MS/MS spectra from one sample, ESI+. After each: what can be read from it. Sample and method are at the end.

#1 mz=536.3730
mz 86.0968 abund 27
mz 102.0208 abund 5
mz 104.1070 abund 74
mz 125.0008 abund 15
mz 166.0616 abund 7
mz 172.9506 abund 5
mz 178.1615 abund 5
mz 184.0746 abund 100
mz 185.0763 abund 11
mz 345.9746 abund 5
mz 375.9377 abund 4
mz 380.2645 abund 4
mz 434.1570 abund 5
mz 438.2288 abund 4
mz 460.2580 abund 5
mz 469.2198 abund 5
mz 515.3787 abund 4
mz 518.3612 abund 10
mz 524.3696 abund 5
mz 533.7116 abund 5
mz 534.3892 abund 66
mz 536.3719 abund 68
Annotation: [M+H]+ of LPC 19:1, C27H54NO7P (rule-based lipid annotation). The chain is known only by its carbons and double bonds. It comes off at 8.0 min.
Assigned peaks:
m/z 536.3719 C27H55NO7P+ precursor
m/z 518.3612 C27H53NO6P+ (H2O lost)
m/z 184.0746 C5H15NO4P+
m/z 178.1615 C12H20N+
m/z 125.0008 C2H6O4P+
m/z 104.1070 C5H14NO+
m/z 86.0968 C5H12N+

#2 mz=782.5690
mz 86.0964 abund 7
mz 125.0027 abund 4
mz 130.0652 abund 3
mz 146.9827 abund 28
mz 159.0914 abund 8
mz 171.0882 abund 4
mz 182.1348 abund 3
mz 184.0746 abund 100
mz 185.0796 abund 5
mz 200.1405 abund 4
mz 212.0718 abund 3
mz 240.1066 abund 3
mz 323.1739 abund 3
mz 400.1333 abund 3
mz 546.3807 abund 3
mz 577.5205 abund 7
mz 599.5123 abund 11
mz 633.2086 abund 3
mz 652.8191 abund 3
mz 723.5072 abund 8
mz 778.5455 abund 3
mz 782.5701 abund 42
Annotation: The ion is C42H82NNaO8P+. Likely class: Glycerophospholipids. It comes off at 8.3 min.
Assigned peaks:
m/z 782.5701 C42H82NNaO8P+ precursor
m/z 146.9827 C2H5NaO4P+
m/z 86.0964 C5H12N+

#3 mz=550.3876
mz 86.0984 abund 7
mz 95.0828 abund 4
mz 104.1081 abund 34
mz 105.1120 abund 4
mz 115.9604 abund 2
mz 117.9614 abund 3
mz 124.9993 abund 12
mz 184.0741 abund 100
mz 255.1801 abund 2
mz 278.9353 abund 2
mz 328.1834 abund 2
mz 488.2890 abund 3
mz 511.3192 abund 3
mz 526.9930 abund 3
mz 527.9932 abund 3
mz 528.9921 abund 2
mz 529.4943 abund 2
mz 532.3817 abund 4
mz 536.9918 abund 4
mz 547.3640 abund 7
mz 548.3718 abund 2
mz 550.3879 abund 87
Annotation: LPC 20:1, C28H56NO7P, [M+H]+; lysophosphatidylcholine by its class-specific fragments. It comes off at 8.4 min.
Assigned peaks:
m/z 550.3879 C28H57NO7P+ precursor
m/z 532.3817 C28H55NO6P+ (H2O lost)
m/z 184.0741 C5H15NO4P+
m/z 124.9993 C2H6O4P+
m/z 104.1081 C5H14NO+

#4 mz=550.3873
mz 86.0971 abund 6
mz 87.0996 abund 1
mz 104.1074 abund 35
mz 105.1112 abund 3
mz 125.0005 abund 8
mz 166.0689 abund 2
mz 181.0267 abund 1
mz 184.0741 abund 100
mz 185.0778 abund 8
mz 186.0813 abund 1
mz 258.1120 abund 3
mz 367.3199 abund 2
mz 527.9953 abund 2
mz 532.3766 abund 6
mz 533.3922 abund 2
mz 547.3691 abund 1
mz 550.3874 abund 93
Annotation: Lipid: LPC 20:1 (C28H56NO7P, [M+H]+). Double-bond position and branching are not determined. It comes off at 8.4 min.
Assigned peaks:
m/z 550.3874 C28H57NO7P+ precursor
m/z 532.3766 C28H55NO6P+ (H2O lost)
m/z 184.0741 C5H15NO4P+
m/z 125.0005 C2H6O4P+
m/z 104.1074 C5H14NO+
m/z 86.0971 C5H12N+

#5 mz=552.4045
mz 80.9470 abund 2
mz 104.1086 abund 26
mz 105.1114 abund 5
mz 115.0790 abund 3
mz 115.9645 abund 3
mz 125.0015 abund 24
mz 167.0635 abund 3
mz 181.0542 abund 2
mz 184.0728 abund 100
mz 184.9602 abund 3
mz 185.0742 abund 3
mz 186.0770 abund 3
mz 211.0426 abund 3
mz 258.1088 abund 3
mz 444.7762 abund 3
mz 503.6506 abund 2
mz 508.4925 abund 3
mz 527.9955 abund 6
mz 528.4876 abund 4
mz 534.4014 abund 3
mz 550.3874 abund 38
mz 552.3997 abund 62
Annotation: LPC 20:0, C28H58NO7P, [M+H]+; lysophosphatidylcholine by its class-specific fragments. It comes off at 8.5 min.
Assigned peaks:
m/z 552.3997 C28H59NO7P+ precursor
m/z 184.0728 C5H15NO4P+
m/z 125.0015 C2H6O4P+
m/z 104.1086 C5H14NO+

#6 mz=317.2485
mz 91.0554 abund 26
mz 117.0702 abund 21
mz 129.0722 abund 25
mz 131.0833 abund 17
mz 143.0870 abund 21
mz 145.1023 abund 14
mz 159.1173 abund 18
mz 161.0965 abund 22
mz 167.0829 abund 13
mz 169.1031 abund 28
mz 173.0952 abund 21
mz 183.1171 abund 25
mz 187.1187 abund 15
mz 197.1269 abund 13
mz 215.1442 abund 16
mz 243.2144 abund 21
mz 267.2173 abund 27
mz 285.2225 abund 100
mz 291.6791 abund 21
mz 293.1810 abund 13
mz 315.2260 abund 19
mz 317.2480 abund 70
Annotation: The ion is C21H33O2+. It comes off at 8.5 min.
Assigned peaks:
m/z 317.2480 C21H33O2+ precursor
m/z 285.2225 C20H29O+ (CH4O lost)
m/z 215.1442 C15H19O+
m/z 169.1031 C13H13+
m/z 161.0965 C11H13O+
m/z 159.1173 C12H15+
m/z 145.1023 C11H13+
m/z 143.0870 C11H11+
m/z 117.0702 C9H9+
m/z 91.0554 C7H7+

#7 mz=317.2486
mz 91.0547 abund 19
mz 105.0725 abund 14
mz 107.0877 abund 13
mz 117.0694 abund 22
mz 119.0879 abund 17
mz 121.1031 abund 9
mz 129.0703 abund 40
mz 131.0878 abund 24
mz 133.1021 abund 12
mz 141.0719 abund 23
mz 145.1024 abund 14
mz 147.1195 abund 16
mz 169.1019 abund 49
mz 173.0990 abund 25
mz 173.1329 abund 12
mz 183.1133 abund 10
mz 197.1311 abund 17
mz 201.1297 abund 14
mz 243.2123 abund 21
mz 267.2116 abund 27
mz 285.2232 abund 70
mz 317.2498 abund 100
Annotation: The ion is C21H33O2+. It comes off at 8.5 min.
Assigned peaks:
m/z 317.2498 C21H33O2+ precursor
m/z 285.2232 C20H29O+ (CH4O lost)
m/z 267.2116 C20H27+ (CH6O2 lost)
m/z 243.2123 C18H27+ (C3H6O2 lost)
m/z 201.1297 C14H17O+
m/z 173.1329 C13H17+
m/z 169.1019 C13H13+
m/z 145.1024 C11H13+
m/z 141.0719 C11H9+
m/z 133.1021 C10H13+
m/z 129.0703 C10H9+
m/z 121.1031 C9H13+
m/z 117.0694 C9H9+
m/z 91.0547 C7H7+

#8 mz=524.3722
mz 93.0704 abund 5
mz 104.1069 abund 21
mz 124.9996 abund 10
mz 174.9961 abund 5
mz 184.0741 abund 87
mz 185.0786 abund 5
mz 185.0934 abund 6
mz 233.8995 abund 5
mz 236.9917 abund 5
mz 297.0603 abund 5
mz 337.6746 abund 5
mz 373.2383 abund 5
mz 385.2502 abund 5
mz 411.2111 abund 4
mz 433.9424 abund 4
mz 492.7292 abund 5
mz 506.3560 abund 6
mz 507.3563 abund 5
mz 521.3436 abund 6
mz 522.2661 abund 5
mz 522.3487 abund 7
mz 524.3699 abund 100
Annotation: Fragments are those of a lysophosphatidylcholine. Mass fits LPC 18:0, C26H54NO7P, as [M+H]+. It comes off at 8.5 min.
Assigned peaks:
m/z 524.3699 C26H55NO7P+ precursor
m/z 373.2383 C16H38O7P+
m/z 185.0934 C6H18O4P+
m/z 184.0741 C5H15NO4P+
m/z 124.9996 C2H6O4P+
m/z 104.1069 C5H14NO+
m/z 93.0704 C7H9+

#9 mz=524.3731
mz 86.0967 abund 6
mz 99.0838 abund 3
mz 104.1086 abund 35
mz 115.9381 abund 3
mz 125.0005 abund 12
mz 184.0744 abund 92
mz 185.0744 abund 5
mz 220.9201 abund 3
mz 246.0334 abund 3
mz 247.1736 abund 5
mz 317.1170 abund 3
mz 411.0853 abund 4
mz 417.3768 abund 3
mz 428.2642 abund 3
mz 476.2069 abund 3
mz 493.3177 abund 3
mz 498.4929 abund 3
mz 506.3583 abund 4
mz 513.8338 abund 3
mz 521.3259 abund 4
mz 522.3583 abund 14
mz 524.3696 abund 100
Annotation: [M+H]+ of LPC 18:0, C26H54NO7P (rule-based lipid annotation). It comes off at 8.6 min.
Assigned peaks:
m/z 524.3696 C26H55NO7P+ precursor
m/z 184.0744 C5H15NO4P+
m/z 125.0005 C2H6O4P+
m/z 104.1086 C5H14NO+
m/z 86.0967 C5H12N+

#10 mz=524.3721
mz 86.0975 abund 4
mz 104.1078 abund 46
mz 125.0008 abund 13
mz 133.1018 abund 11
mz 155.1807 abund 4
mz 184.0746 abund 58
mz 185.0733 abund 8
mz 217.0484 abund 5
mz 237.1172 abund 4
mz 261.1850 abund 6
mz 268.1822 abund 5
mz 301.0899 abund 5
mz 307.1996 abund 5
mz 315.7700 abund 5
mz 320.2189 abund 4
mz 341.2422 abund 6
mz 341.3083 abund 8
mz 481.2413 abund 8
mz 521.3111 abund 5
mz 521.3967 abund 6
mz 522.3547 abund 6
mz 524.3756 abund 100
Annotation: Level 3: LPC 18:0 | C26H54NO7P | [M+H]+. It comes off at 8.6 min.
Assigned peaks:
m/z 524.3756 C26H55NO7P+ precursor
m/z 341.3083 C21H41O3+
m/z 261.1850 C17H25O2+
m/z 217.0484 C5H14O7P+
m/z 184.0746 C5H15NO4P+
m/z 155.1807 C11H23+
m/z 133.1018 C10H13+
m/z 125.0008 C2H6O4P+
m/z 104.1078 C5H14NO+
m/z 86.0975 C5H12N+

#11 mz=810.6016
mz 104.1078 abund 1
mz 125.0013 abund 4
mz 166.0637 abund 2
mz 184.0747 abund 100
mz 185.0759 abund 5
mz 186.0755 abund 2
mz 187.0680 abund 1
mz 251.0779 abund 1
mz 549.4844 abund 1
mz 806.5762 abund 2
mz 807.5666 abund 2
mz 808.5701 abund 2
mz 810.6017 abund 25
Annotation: Level 3: PC 38:4 | C46H84NO8P | [M+H]+. It comes off at 8.6 min.
Assigned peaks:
m/z 810.6017 C46H85NO8P+ precursor
m/z 184.0747 C5H15NO4P+

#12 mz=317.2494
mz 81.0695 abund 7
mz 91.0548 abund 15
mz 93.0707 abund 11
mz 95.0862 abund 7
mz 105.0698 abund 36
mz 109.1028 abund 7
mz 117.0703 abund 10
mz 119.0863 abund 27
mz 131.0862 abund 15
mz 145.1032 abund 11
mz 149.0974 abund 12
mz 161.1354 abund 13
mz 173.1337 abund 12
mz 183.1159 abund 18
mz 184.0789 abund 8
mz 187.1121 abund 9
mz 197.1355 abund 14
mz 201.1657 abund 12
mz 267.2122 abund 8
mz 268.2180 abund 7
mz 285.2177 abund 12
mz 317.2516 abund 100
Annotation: The ion is C21H33O2+. It comes off at 8.7 min.
Assigned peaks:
m/z 317.2516 C21H33O2+ precursor
m/z 267.2122 C20H27+ (CH6O2 lost)
m/z 201.1657 C15H21+
m/z 187.1121 C13H15O+
m/z 173.1337 C13H17+
m/z 149.0974 C10H13O+
m/z 145.1032 C11H13+
m/z 131.0862 C10H11+
m/z 119.0863 C9H11+
m/z 117.0703 C9H9+
m/z 109.1028 C8H13+
m/z 105.0698 C8H9+
m/z 95.0862 C7H11+
m/z 93.0707 C7H9+
m/z 91.0548 C7H7+
m/z 81.0695 C6H9+

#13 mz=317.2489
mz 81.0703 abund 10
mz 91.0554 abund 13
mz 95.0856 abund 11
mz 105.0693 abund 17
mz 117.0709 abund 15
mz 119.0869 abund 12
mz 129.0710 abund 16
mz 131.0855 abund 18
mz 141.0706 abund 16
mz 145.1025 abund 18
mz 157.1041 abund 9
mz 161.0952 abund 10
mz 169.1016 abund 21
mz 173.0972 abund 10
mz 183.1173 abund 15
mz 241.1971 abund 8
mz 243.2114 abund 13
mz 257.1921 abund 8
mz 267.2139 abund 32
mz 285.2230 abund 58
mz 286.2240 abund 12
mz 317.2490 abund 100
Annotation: The ion is C21H33O2+. Likely class: Fatty Acyls. It comes off at 8.7 min.
Assigned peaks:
m/z 317.2490 C21H33O2+ precursor
m/z 285.2230 C20H29O+ (CH4O lost)
m/z 267.2139 C20H27+ (CH6O2 lost)
m/z 257.1921 C18H25O+ (C3H8O lost)
m/z 243.2114 C18H27+ (C3H6O2 lost)
m/z 241.1971 C18H25+ (C3H8O2 lost)
m/z 173.0972 C12H13O+
m/z 169.1016 C13H13+
m/z 145.1025 C11H13+
m/z 141.0706 C11H9+
m/z 131.0855 C10H11+
m/z 129.0710 C10H9+
m/z 119.0869 C9H11+
m/z 117.0709 C9H9+
m/z 105.0693 C8H9+
m/z 95.0856 C7H11+
m/z 91.0554 C7H7+
m/z 81.0703 C6H9+

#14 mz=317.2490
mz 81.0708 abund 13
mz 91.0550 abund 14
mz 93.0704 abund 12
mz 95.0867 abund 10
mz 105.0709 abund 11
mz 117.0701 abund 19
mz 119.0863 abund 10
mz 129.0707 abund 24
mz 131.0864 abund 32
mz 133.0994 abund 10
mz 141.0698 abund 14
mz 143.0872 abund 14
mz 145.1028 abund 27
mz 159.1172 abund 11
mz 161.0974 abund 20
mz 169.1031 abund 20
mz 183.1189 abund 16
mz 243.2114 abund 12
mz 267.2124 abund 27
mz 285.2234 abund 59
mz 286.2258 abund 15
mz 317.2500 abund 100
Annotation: The ion is C21H33O2+. Likely class: Fatty Acyls. It comes off at 8.7 min.
Assigned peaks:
m/z 317.2500 C21H33O2+ precursor
m/z 285.2234 C20H29O+ (CH4O lost)
m/z 267.2124 C20H27+ (CH6O2 lost)
m/z 243.2114 C18H27+ (C3H6O2 lost)
m/z 169.1031 C13H13+
m/z 161.0974 C11H13O+
m/z 159.1172 C12H15+
m/z 145.1028 C11H13+
m/z 143.0872 C11H11+
m/z 141.0698 C11H9+
m/z 131.0864 C10H11+
m/z 129.0707 C10H9+
m/z 119.0863 C9H11+
m/z 117.0701 C9H9+
m/z 105.0709 C8H9+
m/z 95.0867 C7H11+
m/z 93.0704 C7H9+
m/z 91.0550 C7H7+
m/z 81.0708 C6H9+

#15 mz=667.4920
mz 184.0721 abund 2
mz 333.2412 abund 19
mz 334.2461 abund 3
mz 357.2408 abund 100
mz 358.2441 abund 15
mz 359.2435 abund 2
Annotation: Not annotated. It comes off at 8.7 min.

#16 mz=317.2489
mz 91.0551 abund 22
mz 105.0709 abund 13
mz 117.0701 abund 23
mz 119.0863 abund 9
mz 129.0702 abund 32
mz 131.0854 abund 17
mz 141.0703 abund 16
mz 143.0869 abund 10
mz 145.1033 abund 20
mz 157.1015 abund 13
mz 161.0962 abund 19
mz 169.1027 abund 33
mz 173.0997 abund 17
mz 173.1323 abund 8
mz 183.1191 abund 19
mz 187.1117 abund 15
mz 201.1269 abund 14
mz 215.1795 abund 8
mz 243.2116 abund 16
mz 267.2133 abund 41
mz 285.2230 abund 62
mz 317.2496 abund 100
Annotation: The ion is C21H33O2+. Likely class: Fatty Acyls. It comes off at 8.9 min.
Assigned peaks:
m/z 317.2496 C21H33O2+ precursor
m/z 285.2230 C20H29O+ (CH4O lost)
m/z 267.2133 C20H27+ (CH6O2 lost)
m/z 243.2116 C18H27+ (C3H6O2 lost)
m/z 215.1795 C16H23+
m/z 201.1269 C14H17O+
m/z 187.1117 C13H15O+
m/z 173.1323 C13H17+
m/z 169.1027 C13H13+
m/z 161.0962 C11H13O+
m/z 157.1015 C12H13+
m/z 145.1033 C11H13+
m/z 143.0869 C11H11+
m/z 141.0703 C11H9+
m/z 131.0854 C10H11+
m/z 129.0702 C10H9+
m/z 119.0863 C9H11+
m/z 117.0701 C9H9+
m/z 105.0709 C8H9+
m/z 91.0551 C7H7+

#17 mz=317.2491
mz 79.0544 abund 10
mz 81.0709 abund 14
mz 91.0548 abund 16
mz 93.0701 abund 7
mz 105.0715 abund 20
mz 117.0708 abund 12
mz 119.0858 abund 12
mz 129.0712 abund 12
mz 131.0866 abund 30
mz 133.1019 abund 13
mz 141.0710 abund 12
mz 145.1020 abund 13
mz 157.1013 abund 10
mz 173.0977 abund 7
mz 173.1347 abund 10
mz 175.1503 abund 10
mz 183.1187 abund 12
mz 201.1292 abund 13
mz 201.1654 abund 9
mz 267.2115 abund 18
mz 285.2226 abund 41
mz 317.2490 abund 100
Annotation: The ion is C21H33O2+. Likely class: Fatty Acyls. It comes off at 8.9 min.
Assigned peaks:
m/z 317.2490 C21H33O2+ precursor
m/z 285.2226 C20H29O+ (CH4O lost)
m/z 267.2115 C20H27+ (CH6O2 lost)
m/z 201.1654 C15H21+
m/z 201.1292 C14H17O+
m/z 175.1503 C13H19+
m/z 173.1347 C13H17+
m/z 173.0977 C12H13O+
m/z 157.1013 C12H13+
m/z 145.1020 C11H13+
m/z 141.0710 C11H9+
m/z 133.1019 C10H13+
m/z 131.0866 C10H11+
m/z 129.0712 C10H9+
m/z 119.0858 C9H11+
m/z 117.0708 C9H9+
m/z 105.0715 C8H9+
m/z 93.0701 C7H9+
m/z 91.0548 C7H7+
m/z 81.0709 C6H9+
m/z 79.0544 C6H7+

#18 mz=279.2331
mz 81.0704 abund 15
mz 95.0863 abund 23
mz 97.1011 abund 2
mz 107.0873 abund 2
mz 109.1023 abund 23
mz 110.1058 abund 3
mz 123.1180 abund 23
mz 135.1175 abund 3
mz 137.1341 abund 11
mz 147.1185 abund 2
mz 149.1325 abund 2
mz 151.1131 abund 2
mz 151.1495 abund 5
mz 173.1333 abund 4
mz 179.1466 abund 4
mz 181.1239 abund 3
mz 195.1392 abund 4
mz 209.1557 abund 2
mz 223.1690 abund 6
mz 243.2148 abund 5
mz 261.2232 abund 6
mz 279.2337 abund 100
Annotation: The ion is C18H31O2+. Likely class: Fatty Acyls. It comes off at 9.0 min.
Assigned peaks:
m/z 279.2337 C18H31O2+ precursor
m/z 261.2232 C18H29O+ (H2O lost)
m/z 223.1690 C14H23O2+ (C4H8 lost)
m/z 209.1557 C13H21O2+ (C5H10 lost)
m/z 195.1392 C12H19O2+ (C6H12 lost)
m/z 181.1239 C11H17O2+ (C7H14 lost)
m/z 151.1495 C11H19+
m/z 151.1131 C10H15O+
m/z 149.1325 C11H17+
m/z 147.1185 C11H15+
m/z 137.1341 C10H17+
m/z 135.1175 C10H15+
m/z 123.1180 C9H15+
m/z 109.1023 C8H13+
m/z 107.0873 C8H11+
m/z 97.1011 C7H13+
m/z 95.0863 C7H11+
m/z 81.0704 C6H9+

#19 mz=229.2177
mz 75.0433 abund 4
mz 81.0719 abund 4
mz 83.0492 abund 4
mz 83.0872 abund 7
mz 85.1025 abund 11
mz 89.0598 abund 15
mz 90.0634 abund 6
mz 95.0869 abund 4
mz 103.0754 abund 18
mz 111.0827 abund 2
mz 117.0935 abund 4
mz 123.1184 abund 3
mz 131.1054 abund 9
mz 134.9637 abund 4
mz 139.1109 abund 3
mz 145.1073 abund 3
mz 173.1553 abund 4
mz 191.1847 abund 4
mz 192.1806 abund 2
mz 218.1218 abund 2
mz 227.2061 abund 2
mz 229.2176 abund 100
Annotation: The ion is C14H29O2+. Likely class: Fatty Acyls. It comes off at 9.0 min.
Assigned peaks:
m/z 229.2176 C14H29O2+ precursor
m/z 173.1553 C10H21O2+ (C4H8 lost)
m/z 123.1184 C9H15+
m/z 103.0754 C5H11O2+
m/z 95.0869 C7H11+
m/z 85.1025 C6H13+
m/z 83.0872 C6H11+
m/z 83.0492 C5H7O+
m/z 75.0433 C3H7O2+
Candidates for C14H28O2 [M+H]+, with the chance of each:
Ethyl dodecanoate, CCCCCCCCCCCC(=O)OCC, p=0.10
Methyl tridecanoate, CCCCCCCCCCCCC(=O)OC, p=0.06
something else, p=0.84

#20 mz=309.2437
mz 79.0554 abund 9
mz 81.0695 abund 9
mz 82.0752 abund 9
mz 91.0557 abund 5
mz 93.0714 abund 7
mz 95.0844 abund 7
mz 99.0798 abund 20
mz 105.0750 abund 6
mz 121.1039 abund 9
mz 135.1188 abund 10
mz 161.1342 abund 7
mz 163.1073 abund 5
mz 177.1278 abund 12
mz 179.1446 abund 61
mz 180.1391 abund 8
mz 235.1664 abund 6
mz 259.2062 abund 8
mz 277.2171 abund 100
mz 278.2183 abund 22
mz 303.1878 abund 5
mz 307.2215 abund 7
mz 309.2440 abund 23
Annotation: The ion is C19H33O3+. Likely class: Fatty Acyls. It comes off at 9.0 min.
Assigned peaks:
m/z 309.2440 C19H33O3+ precursor
m/z 277.2171 C18H29O2+ (CH4O lost)
m/z 259.2062 C18H27O+ (CH6O2 lost)
m/z 179.1446 C12H19O+
m/z 177.1278 C12H17O+
m/z 161.1342 C12H17+
m/z 135.1188 C10H15+
m/z 99.0798 C6H11O+
m/z 93.0714 C7H9+
m/z 91.0557 C7H7+
m/z 81.0695 C6H9+
m/z 79.0554 C6H7+

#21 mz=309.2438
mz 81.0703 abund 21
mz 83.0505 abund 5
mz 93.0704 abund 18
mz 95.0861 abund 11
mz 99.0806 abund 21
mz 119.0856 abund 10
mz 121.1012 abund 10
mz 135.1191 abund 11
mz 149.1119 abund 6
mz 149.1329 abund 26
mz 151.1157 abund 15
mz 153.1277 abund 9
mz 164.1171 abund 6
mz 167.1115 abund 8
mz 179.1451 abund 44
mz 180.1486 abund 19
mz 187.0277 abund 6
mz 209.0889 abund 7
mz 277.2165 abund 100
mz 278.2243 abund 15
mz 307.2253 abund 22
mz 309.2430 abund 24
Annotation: The ion is C19H33O3+. It comes off at 9.1 min.
Assigned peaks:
m/z 309.2430 C19H33O3+ precursor
m/z 277.2165 C18H29O2+ (CH4O lost)
m/z 179.1451 C12H19O+
m/z 153.1277 C10H17O+
m/z 149.1329 C11H17+
m/z 121.1012 C9H13+
m/z 119.0856 C9H11+
m/z 99.0806 C6H11O+
m/z 95.0861 C7H11+
m/z 93.0704 C7H9+
m/z 83.0505 C5H7O+
m/z 81.0703 C6H9+

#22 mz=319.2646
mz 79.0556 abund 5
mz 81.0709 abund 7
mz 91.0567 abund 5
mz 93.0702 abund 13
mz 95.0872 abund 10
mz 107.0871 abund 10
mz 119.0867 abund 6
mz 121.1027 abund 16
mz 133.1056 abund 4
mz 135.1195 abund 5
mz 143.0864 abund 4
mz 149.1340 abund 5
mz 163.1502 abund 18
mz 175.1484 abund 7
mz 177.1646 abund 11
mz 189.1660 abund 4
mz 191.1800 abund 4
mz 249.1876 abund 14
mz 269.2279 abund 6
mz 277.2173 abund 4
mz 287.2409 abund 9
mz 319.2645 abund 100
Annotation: The ion is C21H35O2+. It comes off at 9.2 min.
Assigned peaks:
m/z 319.2645 C21H35O2+ precursor
m/z 287.2409 C20H31O+ (CH4O lost)
m/z 277.2173 C18H29O2+ (C3H6 lost)
m/z 269.2279 C20H29+ (CH6O2 lost)
m/z 249.1876 C16H25O2+ (C5H10 lost)
m/z 191.1800 C14H23+
m/z 189.1660 C14H21+
m/z 177.1646 C13H21+
m/z 175.1484 C13H19+
m/z 163.1502 C12H19+
m/z 149.1340 C11H17+
m/z 143.0864 C11H11+
m/z 121.1027 C9H13+
m/z 119.0867 C9H11+
m/z 107.0871 C8H11+
m/z 95.0872 C7H11+
m/z 93.0702 C7H9+
m/z 81.0709 C6H9+
m/z 79.0556 C6H7+

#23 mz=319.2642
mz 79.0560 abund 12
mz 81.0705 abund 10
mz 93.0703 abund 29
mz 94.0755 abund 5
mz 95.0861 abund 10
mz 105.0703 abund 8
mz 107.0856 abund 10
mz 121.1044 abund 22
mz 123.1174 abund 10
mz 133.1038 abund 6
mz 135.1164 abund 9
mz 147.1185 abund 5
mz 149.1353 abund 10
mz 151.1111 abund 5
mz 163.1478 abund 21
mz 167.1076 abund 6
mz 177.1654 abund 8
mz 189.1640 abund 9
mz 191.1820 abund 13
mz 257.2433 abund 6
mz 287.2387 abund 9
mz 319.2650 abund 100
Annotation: The ion is C21H35O2+. It comes off at 9.3 min.
Assigned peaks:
m/z 319.2650 C21H35O2+ precursor
m/z 287.2387 C20H31O+ (CH4O lost)
m/z 191.1820 C14H23+
m/z 189.1640 C14H21+
m/z 177.1654 C13H21+
m/z 167.1076 C10H15O2+
m/z 163.1478 C12H19+
m/z 147.1185 C11H15+
m/z 135.1164 C10H15+
m/z 123.1174 C9H15+
m/z 107.0856 C8H11+
m/z 105.0703 C8H9+
m/z 95.0861 C7H11+
m/z 93.0703 C7H9+
m/z 81.0705 C6H9+
m/z 79.0560 C6H7+

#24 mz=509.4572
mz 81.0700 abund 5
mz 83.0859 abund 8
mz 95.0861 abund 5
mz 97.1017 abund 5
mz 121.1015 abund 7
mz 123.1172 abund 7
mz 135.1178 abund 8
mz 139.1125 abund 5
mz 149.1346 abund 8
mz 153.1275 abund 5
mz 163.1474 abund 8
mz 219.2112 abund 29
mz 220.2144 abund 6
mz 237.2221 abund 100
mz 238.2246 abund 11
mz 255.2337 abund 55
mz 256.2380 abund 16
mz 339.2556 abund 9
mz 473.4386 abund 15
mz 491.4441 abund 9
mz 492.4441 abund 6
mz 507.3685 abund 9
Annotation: The ion is C32H61O4+. It comes off at 9.3 min.
Assigned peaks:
m/z 473.4386 C32H57O2+ (2 H2O lost)
m/z 339.2556 C20H35O4+
m/z 255.2337 C16H31O2+
m/z 237.2221 C16H29O+
m/z 219.2112 C16H27+
m/z 153.1275 C10H17O+
m/z 149.1346 C11H17+
m/z 139.1125 C9H15O+
m/z 135.1178 C10H15+
m/z 123.1172 C9H15+
m/z 121.1015 C9H13+
m/z 97.1017 C7H13+
m/z 95.0861 C7H11+
m/z 83.0859 C6H11+
m/z 81.0700 C6H9+

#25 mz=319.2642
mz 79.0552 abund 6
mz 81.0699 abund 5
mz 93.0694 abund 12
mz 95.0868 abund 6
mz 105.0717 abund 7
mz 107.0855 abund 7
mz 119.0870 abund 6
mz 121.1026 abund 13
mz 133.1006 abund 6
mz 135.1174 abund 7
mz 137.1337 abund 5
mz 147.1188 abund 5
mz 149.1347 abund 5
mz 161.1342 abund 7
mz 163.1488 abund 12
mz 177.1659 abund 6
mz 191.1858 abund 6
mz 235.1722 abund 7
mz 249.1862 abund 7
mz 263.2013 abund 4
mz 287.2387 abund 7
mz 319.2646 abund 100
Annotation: The ion is C21H35O2+. It comes off at 9.3 min.
Assigned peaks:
m/z 319.2646 C21H35O2+ precursor
m/z 287.2387 C20H31O+ (CH4O lost)
m/z 263.2013 C17H27O2+ (C4H8 lost)
m/z 249.1862 C16H25O2+ (C5H10 lost)
m/z 235.1722 C15H23O2+ (C6H12 lost)
m/z 177.1659 C13H21+
m/z 163.1488 C12H19+
m/z 161.1342 C12H17+
m/z 149.1347 C11H17+
m/z 147.1188 C11H15+
m/z 137.1337 C10H17+
m/z 135.1174 C10H15+
m/z 133.1006 C10H13+
m/z 121.1026 C9H13+
m/z 119.0870 C9H11+
m/z 107.0855 C8H11+
m/z 105.0717 C8H9+
m/z 95.0868 C7H11+
m/z 93.0694 C7H9+
m/z 81.0699 C6H9+
m/z 79.0552 C6H7+

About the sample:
Sample origin: Homo sapiens
Instrument: maXis 4G
Preparation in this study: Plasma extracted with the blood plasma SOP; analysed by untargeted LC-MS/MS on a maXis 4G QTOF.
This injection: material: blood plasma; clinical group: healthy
Title: Nobel twin study blood plasma
Tags: blood, serum, twins, NAFLD, Cirrhosis
